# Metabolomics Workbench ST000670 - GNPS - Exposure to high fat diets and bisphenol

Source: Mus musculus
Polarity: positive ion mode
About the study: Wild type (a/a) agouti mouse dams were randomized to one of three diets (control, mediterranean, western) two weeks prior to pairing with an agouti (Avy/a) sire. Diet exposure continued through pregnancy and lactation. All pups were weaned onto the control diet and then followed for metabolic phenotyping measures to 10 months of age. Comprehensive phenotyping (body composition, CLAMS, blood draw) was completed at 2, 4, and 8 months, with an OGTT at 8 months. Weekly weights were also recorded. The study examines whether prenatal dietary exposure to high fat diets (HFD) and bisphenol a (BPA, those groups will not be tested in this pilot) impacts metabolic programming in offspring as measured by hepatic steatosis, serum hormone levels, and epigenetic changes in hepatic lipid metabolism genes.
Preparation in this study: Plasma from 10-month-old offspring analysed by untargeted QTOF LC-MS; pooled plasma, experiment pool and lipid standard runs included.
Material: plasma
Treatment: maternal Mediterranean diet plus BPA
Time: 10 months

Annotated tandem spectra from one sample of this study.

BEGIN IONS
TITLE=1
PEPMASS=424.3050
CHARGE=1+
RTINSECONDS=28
353.2482 100 C24H33O2+ loss of H9NO3
371.2592 86 C24H35O3+ loss of 2 H2O + NH3
424.3063 81 precursor
389.2691 62 C24H37O4+ loss of H2O + NH3
335.2345 41 C24H31O+ loss of H11NO4
218.9411 28
407.2812 27 C24H39O5+ loss of NH3
337.1055 23
300.9451 23
316.9240 20
136.9381 17
398.9193 14
235.1469 14
271.1674 12
317.2326 10 C17H33O5+ loss of C7H9N
319.0935 9
234.9162 8
245.1544 8
END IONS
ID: Composition C24H42NO5+; not identified further. Likely class: Steroids and steroid derivatives. Confidence 0.99.
Ranked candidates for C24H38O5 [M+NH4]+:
  28% 7-Ketodeoxycholic acid, CC(CCC(=O)O)C1CCC2C3C(=O)CC4CC(O)CCC4(C)C3CC(O)C12C
  8% 3beta,7alpha,12alpha-Trihydroxychol-5-en-24-oic Acid, CC(CCC(=O)O)C1CCC2C3C(O)C=C4CC(O)CCC4(C)C3CC(O)C12C
  64% other

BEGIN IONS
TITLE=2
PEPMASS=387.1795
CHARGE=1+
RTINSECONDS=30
105.0697 100 C8H9+
387.1787 96 precursor
355.2633 47
373.2713 36
373.2138 18
121.0651 17 C8H9O+
373.1729 17
173.1313 6 C13H17+
147.0641 6 C6H11O4+
351.1046 6
119.0475 5
267.1226 5 C14H19O5+ loss of C8H8O
159.1127 4
337.2440 4
211.1467 3
227.1431 3
351.1545 3
351.1856 3
END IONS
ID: Likely formula C22H26O6 ([M+H]+, ion C22H27O6+). Confidence 0.91.
Ranked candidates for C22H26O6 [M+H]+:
  33% Cc1ccc(C2OC3COC(c4ccc(C)cc4)OC3C(C(O)CO)O2)cc1
  10% Cc1ccc(COC2OC3COC(c4ccc(C)cc4)OC3C(O)C2O)cc1
  5% Cc1ccccc1C1OC2COC(c3ccccc3C)OC2C(C(O)CO)O1
  4% Cc1ccc(C2OCC(C(O)C(O)C3COC(c4ccc(C)cc4)O3)O2)cc1
  4% Cc1ccc(C2OCC(C3OC(c4ccc(C)cc4)OC3C(O)CO)O2)cc1
  44% other

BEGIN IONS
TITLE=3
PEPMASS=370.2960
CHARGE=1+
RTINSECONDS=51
370.2937 100 precursor
314.1223 19
85.0289 10 C4H5O2+
313.1172 9
311.2208 5 C18H31O4+ loss of C3H9N
175.0140 2
258.0594 2
83.0501 2 C5H7O+
133.0639 2 C9H9O+
257.0567 2
191.1776 2
60.0820 1 C3H10N+
174.0983 1
144.1015 1 C7H14NO2+
209.1873 1
227.0441 1
121.0998 1
228.0508 1
END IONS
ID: Lipid: CAR 14:1 (C21H39NO4, [M+H]+). Double-bond position and branching are not determined.

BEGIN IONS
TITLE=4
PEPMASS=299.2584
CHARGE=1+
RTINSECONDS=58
299.2579 100 precursor
263.2359 13 C18H31O+ loss of 2 H2O
187.0005 11
281.2478 11 C18H33O2+ loss of H2O
130.9370 10
245.2251 9 C18H29+ loss of 3 H2O
253.2500 5
57.0724 4
275.1542 4
95.0866 4 C7H11+
133.0999 3 C10H13+ loss of C8H22O3
69.0713 3
161.1320 3 C12H17+ loss of C6H18O3
175.1498 3
123.1161 3 C9H15+ loss of C9H20O3
243.0628 3
149.1315 3 C11H17+ loss of C7H18O3
135.1153 3
END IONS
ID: Likely formula C18H34O3 ([M+H]+, ion C18H35O3+). Likely class: Fatty Acyls. Confidence 0.94.
Ranked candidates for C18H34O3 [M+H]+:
  16% 10-Oxooctadecanoic acid, CCCCCCCCC(=O)CCCCCCCCC(=O)O
  7% FA 18:1+1O, CCCCCCCCC1OC1CCCCCCCC(=O)O
  4% 9-Oxooctadecanoic acid, CCCCCCCCCC(=O)CCCCCCCC(=O)O
  4% 8-oxo-octadecanoic acid, CCCCCCCCCCC(=O)CCCCCCC(=O)O
  69% other

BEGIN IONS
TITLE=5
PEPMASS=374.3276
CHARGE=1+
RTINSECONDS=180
357.2989 100 C21H41O4+ loss of NH3
339.2892 96 C21H39O3+ loss of H2O + NH3
265.2514 91 C18H33O+ loss of C3H11NO3
247.2414 39 C18H31+ loss of C3H13NO4
374.3249 19 precursor
135.1161 15 C10H15+
283.2632 13 C18H35O2+ loss of C3H9NO2
121.1006 12 C9H13+
149.1313 7 C11H17+
83.0853 5 C6H11+
69.0715 5
97.1021 4 C7H13+
123.1169 4 C9H15+
151.1480 4 C11H19+
163.1485 4
81.0714 4
95.0851 4
165.1632 4
END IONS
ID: Composition C21H44NO4+; not identified further. Likely class: Glycerolipids. Confidence 1.00.

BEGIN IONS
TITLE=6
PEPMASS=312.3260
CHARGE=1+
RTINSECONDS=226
312.3250 100 precursor
256.2628 18 C16H34NO+ loss of C4H8
295.1902 2
221.1151 1
88.0750 1 C4H10NO+
295.2132 1
149.0203 1
294.2159 1
144.1409 1
277.2133 1
85.0365 1
60.0813 1
END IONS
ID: Likely formula C20H41NO ([M+H]+, ion C20H42NO+). Confidence 0.95.

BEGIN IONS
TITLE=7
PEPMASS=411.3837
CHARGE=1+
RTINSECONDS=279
411.3834 100 precursor
109.1010 52 C8H13+
393.3732 23 C26H49O2+ loss of H2O
127.1112 14 C8H15O+
67.0550 7 C5H7+
267.2676 6 C18H35O+ loss of C8H16O2
74.0980 5
57.0713 3
81.0714 2
393.4215 2
150.0261 1
149.0217 1
394.2910 1
151.0284 1
71.0864 1
88.1125 1
285.2739 1
69.0706 1
END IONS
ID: Composition C26H51O3+; not identified further. Likely class: Fatty Acyls. Confidence 1.00.

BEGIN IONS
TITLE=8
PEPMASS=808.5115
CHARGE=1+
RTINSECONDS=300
774.5636 100
623.5036 52
808.5118 48 precursor
184.0723 16
337.2734 5 C21H37O3+
683.4744 5
791.5299 4
683.4508 4
643.2957 3
617.1832 3
621.3112 2
772.0901 2
308.2925 2
309.2992 2
666.3585 1
749.5114 1
END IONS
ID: Fragments are those of a phosphatidylserine. Mass fits PS 38:6, C44H74NO10P, as [M+H]+.

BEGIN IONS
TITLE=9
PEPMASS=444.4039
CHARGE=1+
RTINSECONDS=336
203.1274 100 C10H19O4+
427.3768 83 C26H51O4+ loss of NH3
315.2526 31 C18H35O4+ loss of C8H19N
139.1112 18 C9H15O+
444.4066 17 precursor
185.1158 16 C10H17O3+
427.3040 4
121.0984 4
167.1046 2
71.0854 2
315.1831 2
297.2451 2
57.0710 2
149.0947 2
113.1288 1
399.2562 1
131.0840 1
END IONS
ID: Likely formula C26H50O4 ([M+NH4]+, ion C26H54NO4+). Likely class: Fatty Acyls. Confidence 1.00.
Ranked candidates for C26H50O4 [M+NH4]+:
  30% Dioctyl sebacate, CCCCCCCCOC(=O)CCCCCCCCC(=O)OCCCCCCCC
  8% bis(6-methylheptyl) decanedioate, CC(C)CCCCCOC(=O)CCCCCCCCC(=O)OCCCCCC(C)C
  7% bis (2ethylhexyl) sebacate, CCCCC(CC)COC(=O)CCCCCCCCC(=O)OCC(CC)CCCC
  3% bis(2-propylpentyl) decanedioate, CCCC(CCC)COC(=O)CCCCCCCCC(=O)OCC(CCC)CCC
  52% other

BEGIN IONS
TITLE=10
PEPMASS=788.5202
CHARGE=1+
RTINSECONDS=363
788.5311 100 precursor
647.5034 50 C43H67O4+ loss of C2H8NO4P
785.5787 15
603.5334 7 C39H71O4+ loss of C6H4NO4P
184.0726 4 C5H15NO4P+
361.2738 4 C23H37O3+
599.5024 3 C39H67O4+ loss of C6H8NO4P
728.5184 3
729.5021 2
605.5111 2
502.3288 2
185.0755 1
786.0206 1
203.1783 1
478.3295 1
330.2798 1
186.0766 1
745.4706 1
END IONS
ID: Composition C45H75NO8P+; not identified further. Likely class: Glycerophospholipids. Confidence 0.90.

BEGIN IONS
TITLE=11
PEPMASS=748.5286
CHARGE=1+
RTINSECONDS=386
184.0722 100 C5H15NO4P+
579.5334 80 C37H71O4+ loss of C6H4NO3P
361.2731 50 C23H37O3+
388.2598 32 C20H39NO4P+
607.5078 27 C41H67O3+ loss of C2H8NO4P
185.0753 26
186.0772 10
484.2811 4 C25H43NO6P+
END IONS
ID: Composition C43H75NO7P+; not identified further. Likely class: Glycerophospholipids. Confidence 0.99.

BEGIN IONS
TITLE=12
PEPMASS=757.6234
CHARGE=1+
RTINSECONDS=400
757.6176 100 precursor
184.0729 93 C5H15NO4P+
735.5701 23
698.4816 19
574.4879 11
185.0757 6
552.5084 5
146.9808 3
697.4769 2
734.5691 2
124.9991 2
573.4833 2
755.1449 1
739.6077 1
551.5047 1
END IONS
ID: Lipid SM 38:2;O2 (C43H85N2O6P, [M+H]+); chains and positions are not fixed. Confidence 0.96.
